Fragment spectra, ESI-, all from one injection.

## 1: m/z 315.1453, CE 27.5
197.1184 | 100 (C11H17O3-)
315.1454 | 50 (C15H23O7- (precursor))
241.1084 | 9 (C12H17O5- (C3H6O2 lost))
179.1078 | 8 (C11H15O2-)
153.1289 | 2
161.0971 | 2
Annotation?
C15H23O7-; most likely C15H24O7 as [M-H]-. No structure assigned. (p = 0.99).

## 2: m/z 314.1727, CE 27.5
114.0560 | 100 (C5H8NO2-)
314.1726 | 48 (C14H24N3O5- (precursor))
169.0982 | 31 (C8H13N2O2-)
199.1094 | 14 (C9H15N2O3-)
140.0715 | 7 (C7H10NO2-)
Identity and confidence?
C14H24N3O5-; most likely C14H25N3O5 as [M-H]-. No structure assigned. Class: Carboxylic acids and derivatives. (p = 1.00).
Candidates for C14H25N3O5 [M-H]-, with the chance of each: 7% Ser-Ile-Pro, CCC(C)C(NC(=O)C(N)CO)C(=O)N1CCCC1C(=O)O; 5% Ser-Leu-Pro, CC(C)CC(NC(=O)C(N)CO)C(=O)N1CCCC1C(=O)O; 88% something else

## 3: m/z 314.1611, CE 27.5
314.1613 | 100 (C15H24NO6- (precursor))
74.0247 | 68 (C2H4NO2-)
208.1708 | 59 (C13H22NO-)
222.1500 | 21 (C13H20NO2- (C2H4O4 lost))
104.0353 | 15 (C3H6NO3-)
165.1284 | 11 (C11H17O-)
252.1604 | 10 (C14H22NO3- (CH2O3 lost))
284.1509 | 9 (C14H22NO5- (CH2O lost))
266.1400 | 7 (C14H20NO4- (CH4O2 lost))
240.1598 | 4
Best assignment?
C15H24NO6-; most likely C15H25NO6 as [M-H]-. No structure assigned. Class: Carboxylic acids and derivatives. (p = 1.00).

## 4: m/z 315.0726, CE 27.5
315.0726 | 100 (C13H15O9- (precursor))
152.0115 | 82 (C7H4O4-•)
108.0217 | 74 (C6H4O2-•)
109.0295 | 34 (C6H5O2-)
153.0193 | 31 (C7H5O4-)
200.1410 | 2
101.0241 | 2
85.0294 | 2
71.0137 | 2
Identity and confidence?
C13H15O9-; most likely C13H16O9 as [M-H]-. No structure assigned. Class: Organooxygen compounds. (p = 1.00).
Candidates for C13H16O9 [M-H]-, with the chance of each: 15% gentisic acid 5-O-beta-glucoside, O=C(O)c1cc(OC2OC(CO)C(O)C(O)C2O)ccc1O; 4% Protocatechuic acid 4-O-beta-glucoside, O=C(O)c1ccc(OC2OC(CO)C(O)C(O)C2O)c(O)c1; 3% 2,3-dihydroxybenzoic acid 3-O-glucoside, O=C(O)c1cccc(OC2OC(CO)C(O)C(O)C2O)c1O; 3% 2,5-dihydroxybenzoic acid 2-O-glucoside, O=C(O)c1cc(O)ccc1OC1OC(CO)C(O)C(O)C1O; 75% something else

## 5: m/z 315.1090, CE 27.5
59.0138 | 100 (C2H3O2-)
161.0455 | 20 (C6H9O5-)
93.0344 | 17 (C6H5O-)
71.0137 | 10 (C3H3O2-)
101.0244 | 8 (C4H5O3-)
113.0244 | 7 (C5H5O3-)
255.0877 | 5
85.0295 | 4 (C4H5O2-)
73.0294 | 3 (C3H5O2-)
159.0291 | 2
Identity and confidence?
Putatively phenylglucoside (C12H16O6, [M+CH3COO]-): OCC1OC(Oc2ccccc2)C(O)C(O)C1O No standard was run, so an isomer is possible.

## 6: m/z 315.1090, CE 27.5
59.0138 | 100 (C2H3O2-)
161.0455 | 20 (C6H9O5-)
93.0344 | 17 (C6H5O-)
71.0137 | 10 (C3H3O2-)
101.0244 | 8 (C4H5O3-)
113.0244 | 7 (C5H5O3-)
255.0877 | 5
85.0295 | 4 (C4H5O2-)
73.0294 | 3 (C3H5O2-)
159.0291 | 2
Identity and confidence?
Level 2: phenylglucoside | C12H16O6 | [M+CH3COO]- | OCC1OC(Oc2ccccc2)C(O)C(O)C1O Stereochemistry is not determined. Compound class: Organooxygen compounds.

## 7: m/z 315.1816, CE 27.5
71.0138 | 100 (C3H3O2-)
101.0244 | 70 (C4H5O3-)
161.0458 | 58 (C6H9O5-)
59.0138 | 58 (C2H3O2-)
85.0294 | 51 (C4H5O2-)
113.0244 | 46 (C5H5O3-)
109.0295 | 44 (C6H5O2-)
73.0293 | 34 (C3H5O2-)
89.0244 | 28 (C3H5O3-)
99.0086 | 16 (C4H3O3-)
Which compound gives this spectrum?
C16H27O6-; most likely C16H28O6 as [M-H]-. No structure assigned. Class: Prenol lipids. (p = 0.97).
Candidates for C16H28O6 [M-H]-, with the chance of each: 5% CC1=CCC(C(C)(C)OC2OC(CO)C(O)C(O)C2O)CC1; 4% CC1(C)C2CCC1(C)C(OC1OC(CO)C(O)C(O)C1O)C2; 4% Perilloside C, C=C(C)C1CCC(COC2OC(CO)C(O)C(O)C2O)CC1; 4% Geranyl beta-D-glucopyranoside, CC(C)=CCCC(C)=CCOC1OC(CO)C(O)C(O)C1O; 83% something else

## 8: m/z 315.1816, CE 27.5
71.0138 | 100 (C3H3O2-)
59.0138 | 64 (C2H3O2-)
101.0244 | 59 (C4H5O3-)
85.0294 | 47 (C4H5O2-)
113.0245 | 44 (C5H5O3-)
161.0454 | 40 (C6H9O5-)
73.0294 | 31 (C3H5O2-)
89.0244 | 25 (C3H5O3-)
165.0193 | 18 (C8H5O4-)
99.0087 | 12 (C4H3O3-)
Annotation?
C16H27O6-; most likely C16H28O6 as [M-H]-. No structure assigned. Class: Prenol lipids. (p = 0.98).
Candidates for C16H28O6 [M-H]-, with the chance of each: 5% CC1=CCC(C(C)(C)OC2OC(CO)C(O)C(O)C2O)CC1; 4% CC1(C)C2CCC1(C)C(OC1OC(CO)C(O)C(O)C1O)C2; 4% Perilloside C, C=C(C)C1CCC(COC2OC(CO)C(O)C(O)C2O)CC1; 4% Geranyl beta-D-glucopyranoside, CC(C)=CCCC(C)=CCOC1OC(CO)C(O)C(O)C1O; 83% something else

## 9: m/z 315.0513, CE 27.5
315.0512 | 100 (C16H11O7- (precursor))
300.0275 | 83 (C15H8O7-•)
271.0249 | 60
255.0300 | 31
243.0297 | 15 (C13H7O5- (C3H4O2 lost))
272.0318 | 9
197.1183 | 7
244.0386 | 6
227.0347 | 3 (C13H7O4- (C3H4O3 lost))
256.0355 | 3
What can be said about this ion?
[M-H]- of 3-O-methylquercetin (C16H12O7); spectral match. COc1c(-c2ccc(O)c(O)c2)oc2cc(O)cc(O)c2c1=O. Compound class: Flavonoids.

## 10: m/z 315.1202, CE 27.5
315.1202 | 100 (C13H19N2O7- (precursor))
130.0872 | 67 (C6H12NO2-)
143.1190 | 53 (C7H15N2O-)
209.1298 | 27 (C11H17N2O2-)
269.1141 | 26 (C12H17N2O5- (CH2O2 lost))
253.1198 | 24 (C12H17N2O4- (CH2O3 lost))
297.1096 | 17 (C13H17N2O6- (H2O lost))
112.0405 | 16 (C5H6NO2-)
96.0455 | 16 (C5H6NO-)
166.0144 | 16 (C7H4NO4-)
What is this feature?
The ion is C13H19N2O7-. Class: Carboxylic acids and derivatives. (p = 1.00).

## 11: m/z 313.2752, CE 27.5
283.2646 | 100 (C18H35O2- (CH2O lost))
313.2749 | 63 (C19H37O3- (precursor))
75.0085 | 11 (C2H3O3-)
239.2374 | 7
255.2336 | 6 (C16H31O2- (C3H6O lost))
What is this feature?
The ion is C19H37O3-. (p = 0.97).

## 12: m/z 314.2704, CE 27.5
314.2708 | 100 (C18H36NO3- (precursor))
198.1499 | 52 (C11H20NO2-)
180.1394 | 28
312.2545 | 23
170.1552 | 21 (C10H20NO-)
113.0973 | 18 (C7H13O-)
143.1078 | 18 (C8H15O2-)
294.2438 | 16
210.1502 | 14
296.2609 | 7 (C18H34NO2- (H2O lost))
Which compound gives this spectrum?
The ion is C18H36NO3-. (p = 0.92).

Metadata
Organism listed for the study: Astragalus membranaceus
Instrument: Q Exactive
Dataset: Reference metabolome of Astragalus membranaceus, several tissues, redundant spectra removed
